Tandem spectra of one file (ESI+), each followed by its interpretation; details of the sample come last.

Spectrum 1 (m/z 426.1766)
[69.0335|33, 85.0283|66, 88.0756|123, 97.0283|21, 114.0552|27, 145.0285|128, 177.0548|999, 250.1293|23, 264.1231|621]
Composition C20H28NO9+; not identified further. It comes off at 3.5 min.
Annotated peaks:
- 85.0283 C4H5O2+
- 88.0756 C4H10NO+
- 145.0285 C9H5O2+
- 177.0548 C10H9O3+
- 264.1231 C14H18NO4+ (C6H10O5 lost)

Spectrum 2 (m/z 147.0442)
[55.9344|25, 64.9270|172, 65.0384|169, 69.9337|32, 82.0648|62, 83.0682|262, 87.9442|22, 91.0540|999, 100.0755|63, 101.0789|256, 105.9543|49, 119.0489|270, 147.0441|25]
Composition C9H7O2+; not identified further. It comes off at 3.6 min.
Annotated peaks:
- 65.0384 C5H5+ (C4H2O2 lost)
- 91.0540 C7H7+ (C2O2 lost)
- 119.0489 C8H7O+ (CO lost)
- 147.0441 precursor

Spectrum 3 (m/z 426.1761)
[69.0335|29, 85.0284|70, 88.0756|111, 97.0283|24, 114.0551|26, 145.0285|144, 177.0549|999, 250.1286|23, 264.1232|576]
Composition C20H28NO9+; not identified further. It comes off at 3.6 min.
Annotated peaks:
- 85.0284 C4H5O2+
- 88.0756 C4H10NO+
- 145.0285 C9H5O2+
- 177.0549 C10H9O3+
- 264.1232 C14H18NO4+ (C6H10O5 lost)

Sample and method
Organism: Piper
Mass spectrometer: Orbitrap ID-X
Preparation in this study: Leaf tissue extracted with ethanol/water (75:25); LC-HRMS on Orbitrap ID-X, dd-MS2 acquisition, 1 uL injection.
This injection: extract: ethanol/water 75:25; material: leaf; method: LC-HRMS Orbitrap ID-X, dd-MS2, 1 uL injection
Study: Piper Plants LC-HRMS Screening
Tags: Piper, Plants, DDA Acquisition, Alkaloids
